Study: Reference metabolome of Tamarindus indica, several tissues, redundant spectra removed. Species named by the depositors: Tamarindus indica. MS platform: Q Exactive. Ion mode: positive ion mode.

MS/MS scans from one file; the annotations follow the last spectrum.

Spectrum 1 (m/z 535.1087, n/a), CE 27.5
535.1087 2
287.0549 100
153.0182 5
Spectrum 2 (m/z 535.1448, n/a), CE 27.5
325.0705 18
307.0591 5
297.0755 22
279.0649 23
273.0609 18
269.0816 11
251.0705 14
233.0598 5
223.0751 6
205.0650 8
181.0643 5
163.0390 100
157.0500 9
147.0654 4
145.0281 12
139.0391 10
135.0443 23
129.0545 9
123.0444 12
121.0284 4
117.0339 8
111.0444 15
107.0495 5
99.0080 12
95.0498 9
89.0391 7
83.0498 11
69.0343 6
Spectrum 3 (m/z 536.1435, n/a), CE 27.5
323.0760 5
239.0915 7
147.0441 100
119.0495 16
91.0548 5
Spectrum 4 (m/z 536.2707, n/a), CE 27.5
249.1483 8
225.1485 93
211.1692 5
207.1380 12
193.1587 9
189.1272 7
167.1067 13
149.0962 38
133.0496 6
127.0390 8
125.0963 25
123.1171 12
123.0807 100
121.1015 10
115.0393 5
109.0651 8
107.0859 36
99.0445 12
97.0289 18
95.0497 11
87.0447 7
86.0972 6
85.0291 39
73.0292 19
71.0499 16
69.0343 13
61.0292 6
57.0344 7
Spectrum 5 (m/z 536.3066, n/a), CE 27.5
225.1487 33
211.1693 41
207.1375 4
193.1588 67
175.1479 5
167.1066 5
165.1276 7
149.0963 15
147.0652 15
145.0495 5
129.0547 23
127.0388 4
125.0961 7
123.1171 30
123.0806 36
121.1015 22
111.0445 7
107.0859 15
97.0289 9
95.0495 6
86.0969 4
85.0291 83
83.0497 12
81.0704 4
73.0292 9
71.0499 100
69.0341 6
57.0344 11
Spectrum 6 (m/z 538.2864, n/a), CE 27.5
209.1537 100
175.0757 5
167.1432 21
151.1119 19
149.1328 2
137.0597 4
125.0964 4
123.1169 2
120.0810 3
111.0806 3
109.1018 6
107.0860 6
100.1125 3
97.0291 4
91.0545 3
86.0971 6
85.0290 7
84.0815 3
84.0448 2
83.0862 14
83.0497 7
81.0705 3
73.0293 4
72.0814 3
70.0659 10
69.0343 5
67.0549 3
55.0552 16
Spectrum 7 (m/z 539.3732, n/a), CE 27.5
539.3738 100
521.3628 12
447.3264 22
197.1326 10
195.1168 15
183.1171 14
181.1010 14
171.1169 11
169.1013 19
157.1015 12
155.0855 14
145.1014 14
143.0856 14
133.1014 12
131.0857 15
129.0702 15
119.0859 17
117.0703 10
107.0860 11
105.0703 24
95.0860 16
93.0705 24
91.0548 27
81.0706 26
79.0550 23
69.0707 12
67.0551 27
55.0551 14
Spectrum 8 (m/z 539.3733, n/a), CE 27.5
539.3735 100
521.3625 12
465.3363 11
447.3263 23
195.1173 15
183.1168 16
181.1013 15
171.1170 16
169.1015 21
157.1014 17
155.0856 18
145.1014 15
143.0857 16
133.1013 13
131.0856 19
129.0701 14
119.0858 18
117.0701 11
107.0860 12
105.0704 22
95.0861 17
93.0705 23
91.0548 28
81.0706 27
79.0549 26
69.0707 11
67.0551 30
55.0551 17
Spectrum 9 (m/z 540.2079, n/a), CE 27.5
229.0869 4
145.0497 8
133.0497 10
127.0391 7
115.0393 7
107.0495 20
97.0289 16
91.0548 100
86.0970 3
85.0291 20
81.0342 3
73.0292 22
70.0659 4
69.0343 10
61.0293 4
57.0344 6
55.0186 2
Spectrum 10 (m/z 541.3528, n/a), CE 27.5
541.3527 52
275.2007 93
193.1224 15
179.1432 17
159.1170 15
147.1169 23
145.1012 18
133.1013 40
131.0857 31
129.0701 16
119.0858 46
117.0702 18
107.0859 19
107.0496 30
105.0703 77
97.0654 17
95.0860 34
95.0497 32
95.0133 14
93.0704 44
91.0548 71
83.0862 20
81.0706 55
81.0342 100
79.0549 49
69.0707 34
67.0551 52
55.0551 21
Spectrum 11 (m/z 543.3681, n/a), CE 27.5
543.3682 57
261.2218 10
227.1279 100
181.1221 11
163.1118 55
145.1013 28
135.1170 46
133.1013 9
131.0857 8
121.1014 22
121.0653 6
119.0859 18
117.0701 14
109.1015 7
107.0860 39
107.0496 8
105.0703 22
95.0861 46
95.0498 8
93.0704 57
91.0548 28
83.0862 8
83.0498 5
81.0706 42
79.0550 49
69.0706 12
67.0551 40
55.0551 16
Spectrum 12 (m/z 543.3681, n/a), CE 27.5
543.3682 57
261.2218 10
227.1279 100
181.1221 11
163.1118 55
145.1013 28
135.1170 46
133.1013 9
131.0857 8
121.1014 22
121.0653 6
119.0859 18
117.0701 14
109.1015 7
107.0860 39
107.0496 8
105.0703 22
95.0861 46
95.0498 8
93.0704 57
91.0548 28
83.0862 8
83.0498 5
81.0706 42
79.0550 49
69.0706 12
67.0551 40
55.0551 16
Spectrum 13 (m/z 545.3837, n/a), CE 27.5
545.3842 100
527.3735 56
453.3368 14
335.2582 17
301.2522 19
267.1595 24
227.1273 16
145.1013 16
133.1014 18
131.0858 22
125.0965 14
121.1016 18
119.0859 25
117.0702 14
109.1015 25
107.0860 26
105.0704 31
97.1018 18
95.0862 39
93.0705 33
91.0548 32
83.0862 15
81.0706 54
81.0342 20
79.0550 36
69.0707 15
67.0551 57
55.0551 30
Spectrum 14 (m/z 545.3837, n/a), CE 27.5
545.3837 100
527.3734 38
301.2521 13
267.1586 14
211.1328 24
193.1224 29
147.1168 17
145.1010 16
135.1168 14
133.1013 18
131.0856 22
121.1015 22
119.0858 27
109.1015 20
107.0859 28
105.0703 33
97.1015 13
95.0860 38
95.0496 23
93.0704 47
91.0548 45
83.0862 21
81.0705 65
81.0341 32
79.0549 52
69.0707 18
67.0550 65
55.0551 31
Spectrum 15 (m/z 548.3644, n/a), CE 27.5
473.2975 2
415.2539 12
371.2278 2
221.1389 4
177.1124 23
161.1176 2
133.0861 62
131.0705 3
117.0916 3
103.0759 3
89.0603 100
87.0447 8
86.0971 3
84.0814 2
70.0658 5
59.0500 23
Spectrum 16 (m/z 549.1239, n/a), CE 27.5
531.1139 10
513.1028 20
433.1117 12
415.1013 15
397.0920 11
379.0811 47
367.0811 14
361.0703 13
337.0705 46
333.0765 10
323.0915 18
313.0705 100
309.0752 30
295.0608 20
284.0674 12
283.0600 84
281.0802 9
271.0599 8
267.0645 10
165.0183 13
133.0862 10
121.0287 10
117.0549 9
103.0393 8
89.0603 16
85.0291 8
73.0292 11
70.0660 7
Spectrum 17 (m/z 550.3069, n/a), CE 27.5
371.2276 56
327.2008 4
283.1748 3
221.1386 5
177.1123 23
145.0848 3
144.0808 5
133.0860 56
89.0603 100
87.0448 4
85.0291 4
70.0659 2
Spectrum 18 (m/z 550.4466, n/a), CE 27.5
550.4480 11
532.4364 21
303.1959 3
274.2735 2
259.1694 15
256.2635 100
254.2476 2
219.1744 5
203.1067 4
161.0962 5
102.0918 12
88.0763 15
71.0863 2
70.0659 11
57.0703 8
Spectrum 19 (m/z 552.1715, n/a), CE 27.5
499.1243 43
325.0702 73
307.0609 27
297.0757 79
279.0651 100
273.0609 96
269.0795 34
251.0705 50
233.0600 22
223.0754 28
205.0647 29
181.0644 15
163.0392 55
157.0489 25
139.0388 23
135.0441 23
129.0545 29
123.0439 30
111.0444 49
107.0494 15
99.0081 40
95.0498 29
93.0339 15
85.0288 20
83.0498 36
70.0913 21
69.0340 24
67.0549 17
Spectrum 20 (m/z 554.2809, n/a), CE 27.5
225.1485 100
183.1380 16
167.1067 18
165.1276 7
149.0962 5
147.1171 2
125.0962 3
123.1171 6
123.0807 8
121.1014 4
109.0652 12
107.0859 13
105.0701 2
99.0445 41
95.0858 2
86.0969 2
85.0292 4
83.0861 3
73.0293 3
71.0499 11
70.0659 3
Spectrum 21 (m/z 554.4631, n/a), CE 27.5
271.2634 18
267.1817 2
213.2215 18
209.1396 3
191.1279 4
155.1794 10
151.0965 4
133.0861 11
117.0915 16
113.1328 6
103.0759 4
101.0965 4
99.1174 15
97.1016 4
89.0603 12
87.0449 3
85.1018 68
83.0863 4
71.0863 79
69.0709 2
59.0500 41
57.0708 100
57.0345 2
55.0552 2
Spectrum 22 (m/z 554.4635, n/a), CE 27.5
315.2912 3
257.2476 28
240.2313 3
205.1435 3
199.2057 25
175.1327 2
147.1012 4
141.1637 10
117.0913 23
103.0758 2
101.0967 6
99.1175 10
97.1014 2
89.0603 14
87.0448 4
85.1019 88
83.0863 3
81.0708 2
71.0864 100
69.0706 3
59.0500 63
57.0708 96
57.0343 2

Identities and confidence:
1 (535.1087): The ion is C24H23O14+. Likely class: Flavonoids.
Annotated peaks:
  535.1087: C24H23O14+ precursor
  287.0549: C15H11O6+
  153.0182: C7H5O4+
2 (535.1448): Likely formula C25H26O13 ([M+H]+, ion C25H27O13+).
Annotated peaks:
  325.0705: C18H13O6+
  297.0755: C17H13O5+
  279.0649: C17H11O4+
  273.0609: C11H13O8+
  269.0816: C16H13O4+
  251.0705: C16H11O3+
  233.0598: C16H9O2+
  223.0751: C15H11O2+
  205.0650: C15H9O+
  181.0643: C13H9O+
  163.0390: C9H7O3+
  157.0500: C7H9O4+
  147.0654: C6H11O4+
  145.0281: C9H5O2+
  139.0391: C7H7O3+
  135.0443: C8H7O2+
  129.0545: C6H9O3+
  123.0444: C7H7O2+
  121.0284: C7H5O2+
  117.0339: C8H5O+
  111.0444: C6H7O2+
  107.0495: C7H7O+
  99.0080: C4H3O3+
  95.0498: C6H7O+
  89.0391: C7H5+
  83.0498: C5H7O+
  69.0343: C4H5O+
3 (536.1435): Precursor ion composition C21H30NO13S+; no structure assigned.
Annotated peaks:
  323.0760: C15H15O8+
  239.0915: C12H15O5+
  147.0441: C9H7O2+
  119.0495: C8H7O+
  91.0548: C7H7+
4 (536.2707): Likely formula C24H38O12 ([M+NH4]+, ion C24H42NO12+).
Candidates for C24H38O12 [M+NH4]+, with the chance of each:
  CC(=O)C=CC12OC1(C)CC(OC1OC(COC3OCC(O)(CO)C3O)C(O)C(O)C1O)CC2(C)C (23%)
  CC(=O)C=CC12OC(CC1(C)C)CC2(C)OC1OC(COC2OCC(O)(CO)C2O)C(O)C(O)C1O (in silico) (3%)
  not listed (74%)
Annotated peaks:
  249.1483: C15H21O3+
  225.1485: C13H21O3+
  211.1692: C13H23O2+
  207.1380: C13H19O2+
  193.1587: C13H21O+
  189.1272: C13H17O+
  167.1067: C10H15O2+
  149.0962: C10H13O+
  133.0496: C5H9O4+
  127.0390: C6H7O3+
  125.0963: C8H13O+
  123.1171: C9H15+
  123.0807: C8H11O+
  121.1015: C9H13+
  115.0393: C5H7O3+
  109.0651: C7H9O+
  107.0859: C8H11+
  99.0445: C5H7O2+
  97.0289: C5H5O2+
  95.0497: C6H7O+
  87.0447: C4H7O2+
  85.0291: C4H5O2+
  73.0292: C3H5O2+
  71.0499: C4H7O+
  69.0343: C4H5O+
  61.0292: C2H5O2+
  57.0344: C3H5O+
5 (536.3066): Likely formula C25H42O11 ([M+NH4]+, ion C25H46NO11+).
Annotated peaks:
  225.1487: C13H21O3+
  211.1693: C13H23O2+
  207.1375: C13H19O2+
  193.1588: C13H21O+
  175.1479: C13H19+
  167.1066: C10H15O2+
  165.1276: C11H17O+
  149.0963: C10H13O+
  147.0652: C6H11O4+
  145.0495: C6H9O4+
  129.0547: C6H9O3+
  127.0388: C6H7O3+
  125.0961: C8H13O+
  123.1171: C9H15+
  123.0806: C8H11O+
  121.1015: C9H13+
  111.0445: C6H7O2+
  107.0859: C8H11+
  97.0289: C5H5O2+
  95.0495: C6H7O+
  85.0291: C4H5O2+
  83.0497: C5H7O+
  81.0704: C6H9+
  73.0292: C3H5O2+
  71.0499: C4H7O+
  69.0341: C4H5O+
  57.0344: C3H5O+
6 (538.2864): Likely formula C24H40O12 ([M+NH4]+, ion C24H44NO12+).
Annotated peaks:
  209.1537: C13H21O2+
  175.0757: C11H11O2+
  167.1432: C11H19O+
  151.1119: C10H15O+
  137.0597: C8H9O2+
  125.0964: C8H13O+
  109.1018: C8H13+
  107.0860: C8H11+
  97.0291: C5H5O2+
  85.0290: C4H5O2+
  83.0862: C6H11+
  83.0497: C5H7O+
  73.0293: C3H5O2+
  69.0343: C4H5O+
  55.0552: C4H7+
7 (539.3732): The ion is C34H51O5+.
Annotated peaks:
  539.3738: C34H51O5+ precursor
  521.3628: C34H49O4+ (loss of H2O)
  447.3264: C31H43O2+ (loss of C3H8O3)
  197.1326: C15H17+
  195.1168: C15H15+
  183.1171: C14H15+
  181.1010: C14H13+
  171.1169: C13H15+
  169.1013: C13H13+
  157.1015: C12H13+
  155.0855: C12H11+
  145.1014: C11H13+
  143.0856: C11H11+
  133.1014: C10H13+
  131.0857: C10H11+
  129.0702: C10H9+
  119.0859: C9H11+
  117.0703: C9H9+
  107.0860: C8H11+
  105.0703: C8H9+
  95.0860: C7H11+
  93.0705: C7H9+
  91.0548: C7H7+
  81.0706: C6H9+
  79.0550: C6H7+
  69.0707: C5H9+
  67.0551: C5H7+
  55.0551: C4H7+
8 (539.3733): The ion is C34H51O5+.
Annotated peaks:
  539.3735: C34H51O5+ precursor
  521.3625: C34H49O4+ (loss of H2O)
  465.3363: C31H45O3+ (loss of C3H6O2)
  447.3263: C31H43O2+ (loss of C3H8O3)
  195.1173: C15H15+
  183.1168: C14H15+
  181.1013: C14H13+
  171.1170: C13H15+
  169.1015: C13H13+
  157.1014: C12H13+
  155.0856: C12H11+
  145.1014: C11H13+
  143.0857: C11H11+
  133.1013: C10H13+
  131.0856: C10H11+
  129.0701: C10H9+
  119.0858: C9H11+
  117.0701: C9H9+
  107.0860: C8H11+
  105.0704: C8H9+
  95.0861: C7H11+
  93.0705: C7H9+
  91.0548: C7H7+
  81.0706: C6H9+
  79.0549: C6H7+
  69.0707: C5H9+
  67.0551: C5H7+
  55.0551: C4H7+
9 (540.2079): Likely formula C25H30O12 ([M+NH4]+, ion C25H34NO12+).
Annotated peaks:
  229.0869: C14H13O3+
  145.0497: C6H9O4+
  133.0497: C5H9O4+
  127.0391: C6H7O3+
  115.0393: C5H7O3+
  107.0495: C7H7O+
  97.0289: C5H5O2+
  91.0548: C7H7+
  85.0291: C4H5O2+
  73.0292: C3H5O2+
  69.0343: C4H5O+
  57.0344: C3H5O+
10 (541.3528): The ion is C33H49O6+.
Annotated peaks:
  541.3527: C33H49O6+ precursor
  275.2007: C18H27O2+
  193.1224: C12H17O2+
  179.1432: C12H19O+
  159.1170: C12H15+
  147.1169: C11H15+
  145.1012: C11H13+
  133.1013: C10H13+
  131.0857: C10H11+
  129.0701: C10H9+
  119.0858: C9H11+
  117.0702: C9H9+
  107.0859: C8H11+
  107.0496: C7H7O+
  105.0703: C8H9+
  97.0654: C6H9O+
  95.0860: C7H11+
  95.0497: C6H7O+
  95.0133: C5H3O2+
  93.0704: C7H9+
  91.0548: C7H7+
  83.0862: C6H11+
  81.0706: C6H9+
  81.0342: C5H5O+
  79.0549: C6H7+
  69.0707: C5H9+
  67.0551: C5H7+
  55.0551: C4H7+
11 (543.3681): The ion is C33H51O6+.
Annotated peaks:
  543.3682: C33H51O6+ precursor
  261.2218: C18H29O+
  227.1279: C12H19O4+
  181.1221: C11H17O2+
  163.1118: C11H15O+
  145.1013: C11H13+
  135.1170: C10H15+
  133.1013: C10H13+
  131.0857: C10H11+
  121.1014: C9H13+
  121.0653: C8H9O+
  119.0859: C9H11+
  117.0701: C9H9+
  109.1015: C8H13+
  107.0860: C8H11+
  107.0496: C7H7O+
  105.0703: C8H9+
  95.0861: C7H11+
  95.0498: C6H7O+
  93.0704: C7H9+
  91.0548: C7H7+
  83.0862: C6H11+
  83.0498: C5H7O+
  81.0706: C6H9+
  79.0550: C6H7+
  69.0706: C5H9+
  67.0551: C5H7+
  55.0551: C4H7+
12 (543.3681): The ion is C33H51O6+.
Annotated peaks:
  543.3682: C33H51O6+ precursor
  261.2218: C18H29O+
  227.1279: C12H19O4+
  181.1221: C11H17O2+
  163.1118: C11H15O+
  145.1013: C11H13+
  135.1170: C10H15+
  133.1013: C10H13+
  131.0857: C10H11+
  121.1014: C9H13+
  121.0653: C8H9O+
  119.0859: C9H11+
  117.0701: C9H9+
  109.1015: C8H13+
  107.0860: C8H11+
  107.0496: C7H7O+
  105.0703: C8H9+
  95.0861: C7H11+
  95.0498: C6H7O+
  93.0704: C7H9+
  91.0548: C7H7+
  83.0862: C6H11+
  83.0498: C5H7O+
  81.0706: C6H9+
  79.0550: C6H7+
  69.0706: C5H9+
  67.0551: C5H7+
  55.0551: C4H7+
13 (545.3837): The ion is C33H53O6+.
Annotated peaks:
  545.3842: C33H53O6+ precursor
  527.3735: C33H51O5+ (loss of H2O)
  453.3368: C30H45O3+ (loss of C3H8O3)
  335.2582: C21H35O3+
  301.2522: C21H33O+
  267.1595: C15H23O4+
  227.1273: C12H19O4+
  145.1013: C11H13+
  133.1014: C10H13+
  131.0858: C10H11+
  125.0965: C8H13O+
  121.1016: C9H13+
  119.0859: C9H11+
  117.0702: C9H9+
  109.1015: C8H13+
  107.0860: C8H11+
  105.0704: C8H9+
  97.1018: C7H13+
  95.0862: C7H11+
  93.0705: C7H9+
  91.0548: C7H7+
  83.0862: C6H11+
  81.0706: C6H9+
  81.0342: C5H5O+
  79.0550: C6H7+
  69.0707: C5H9+
  67.0551: C5H7+
  55.0551: C4H7+
14 (545.3837): The ion is C33H53O6+.
Annotated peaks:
  545.3837: C33H53O6+ precursor
  527.3734: C33H51O5+ (loss of H2O)
  301.2521: C21H33O+
  267.1586: C15H23O4+
  211.1328: C12H19O3+
  193.1224: C12H17O2+
  147.1168: C11H15+
  145.1010: C11H13+
  135.1168: C10H15+
  133.1013: C10H13+
  131.0856: C10H11+
  121.1015: C9H13+
  119.0858: C9H11+
  109.1015: C8H13+
  107.0859: C8H11+
  105.0703: C8H9+
  97.1015: C7H13+
  95.0860: C7H11+
  95.0496: C6H7O+
  93.0704: C7H9+
  91.0548: C7H7+
  83.0862: C6H11+
  81.0705: C6H9+
  81.0341: C5H5O+
  79.0549: C6H7+
  69.0707: C5H9+
  67.0550: C5H7+
  55.0551: C4H7+
15 (548.3644): Likely formula C24H50O12 ([M+NH4]+, ion C24H54NO12+). Likely class: Organooxygen compounds.
Candidates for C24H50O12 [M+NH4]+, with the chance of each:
  CC(CO)OCC(C)OCCOCCOCCOCCOCCOCCOCCOCCOCCO (in silico) (9%)
  CC(O)COC(C)COCCOCCOCCOCCOCCOCCOCCOCCOCCO (in silico) (6%)
  not listed (85%)
Annotated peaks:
  415.2539: C18H39O10+ (loss of C6H15NO2)
  221.1389: C10H21O5+
  177.1124: C8H17O4+
  133.0861: C6H13O3+
  89.0603: C4H9O2+
  87.0447: C4H7O2+
  59.0500: C3H7O+
16 (549.1239): Likely formula C25H24O14 ([M+H]+, ion C25H25O14+). Likely class: Flavonoids.
Annotated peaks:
  531.1139: C25H23O13+ (loss of H2O)
  513.1028: C25H21O12+ (loss of 2 H2O)
  397.0920: C21H17O8+ (loss of C4H8O6)
  379.0811: C21H15O7+ (loss of C4H10O7)
  367.0811: C20H15O7+ (loss of C5H10O7)
  337.0705: C19H13O6+
  333.0765: C20H13O5+
  323.0915: C19H15O5+
  313.0705: C17H13O6+
  309.0752: C18H13O5+
  295.0608: C17H11O5+
  284.0674: C16H12O5+•
  283.0600: C16H11O5+
  271.0599: C15H11O5+
  165.0183: C8H5O4+
  133.0862: C6H13O3+
  121.0287: C7H5O2+
  117.0549: C5H9O3+
  103.0393: C4H7O3+
  89.0603: C4H9O2+
  85.0291: C4H5O2+
  73.0292: C3H5O2+
17 (550.3069): Likely formula C22H44O14 ([M+NH4]+, ion C22H48NO14+). Likely class: Organooxygen compounds.
Candidates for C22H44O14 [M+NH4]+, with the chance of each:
  OCCOCCOCCOCCOCCOCCOCCOCCOC1OC(CO)C(O)C(O)C1O (in silico) (20%)
  not listed (80%)
Annotated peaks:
  371.2276: C16H35O9+ (loss of C6H13NO5)
  221.1386: C10H21O5+
  177.1123: C8H17O4+
  133.0860: C6H13O3+
  89.0603: C4H9O2+
18 (550.4466): Likely formula C33H59NO5 ([M+H]+, ion C33H60NO5+).
Annotated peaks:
  550.4480: C33H60NO5+ precursor
  532.4364: C33H58NO4+ (loss of H2O)
  259.1694: C17H23O2+
  256.2635: C16H34NO+
  219.1744: C15H23O+
  203.1067: C13H15O2+
  161.0962: C11H13O+
  102.0918: C5H12NO+
  88.0763: C4H10NO+
  70.0659: C4H8N+
  57.0703: C4H9+
19 (552.1715): Likely formula C25H26O13 ([M+NH4]+, ion C25H30NO13+).
Annotated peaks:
  499.1243: C25H23O11+ (loss of 2 H2O + NH3)
  325.0702: C18H13O6+
  297.0757: C17H13O5+
  279.0651: C17H11O4+
  273.0609: C11H13O8+
  251.0705: C16H11O3+
  233.0600: C16H9O2+
  223.0754: C15H11O2+
  205.0647: C15H9O+
  181.0644: C13H9O+
  163.0392: C9H7O3+
  157.0489: C7H9O4+
  139.0388: C7H7O3+
  135.0441: C8H7O2+
  129.0545: C6H9O3+
  123.0439: C7H7O2+
  111.0444: C6H7O2+
  107.0494: C7H7O+
  99.0081: C4H3O3+
  95.0498: C6H7O+
  93.0339: C6H5O+
  85.0288: C4H5O2+
  83.0498: C5H7O+
  69.0340: C4H5O+
  67.0549: C5H7+
20 (554.2809): Likely formula C24H40O13 ([M+NH4]+, ion C24H44NO13+).
Annotated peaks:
  225.1485: C13H21O3+
  183.1380: C11H19O2+
  167.1067: C10H15O2+
  165.1276: C11H17O+
  149.0962: C10H13O+
  123.1171: C9H15+
  123.0807: C8H11O+
  109.0652: C7H9O+
  107.0859: C8H11+
  99.0445: C5H7O2+
  85.0292: C4H5O2+
  71.0499: C4H7O+
21 (554.4631): Likely formula C29H60O8 ([M+NH4]+, ion C29H64NO8+). Likely class: Organooxygen compounds.
Candidates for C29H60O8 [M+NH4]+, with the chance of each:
  CCCCCCCCCCCCOCC(C)OCC(C)OCC(C)OCCOCCOCCOCCO (24%)
  CCCCCCCCCCCCCOCC(C)OCC(C)OCCOCCOCCOCCOCCO (8%)
  CCCCCCCCCCCCCCOCC(C)OCCOCCOCCOCCOCCOCCO (6%)
  CCCCCCCCCCCCCCCOCCOCCOCCOCCOCCOCCOCCO (6%)
  CCCCCCCCCCCOCC(C)OCC(C)OCC(C)OCC(C)OCCOCCOCCO (in silico) (4%)
  not listed (52%)
Annotated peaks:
  271.2634: C17H35O2+
  213.2215: C14H29O+
  191.1279: C9H19O4+
  155.1794: C11H23+
  117.0915: C6H13O2+
  113.1328: C8H17+
  101.0965: C6H13O+
  99.1174: C7H15+
  85.1018: C6H13+
  83.0863: C6H11+
  71.0863: C5H11+
  59.0500: C3H7O+
  57.0708: C4H9+
22 (554.4635): Likely formula C29H60O8 ([M+NH4]+, ion C29H64NO8+). Likely class: Organooxygen compounds.
Candidates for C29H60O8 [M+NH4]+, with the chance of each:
  CCCCCCCCCCOCC(C)OCC(C)OCC(C)OCC(C)OCC(C)OCCOCCO (in silico) (22%)
  not listed (78%)
Annotated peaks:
  257.2476: C16H33O2+
  199.2057: C13H27O+
  141.1637: C10H21+
  117.0913: C6H13O2+
  101.0967: C6H13O+
  99.1175: C7H15+
  85.1019: C6H13+
  71.0864: C5H11+
  59.0500: C3H7O+
  57.0708: C4H9+
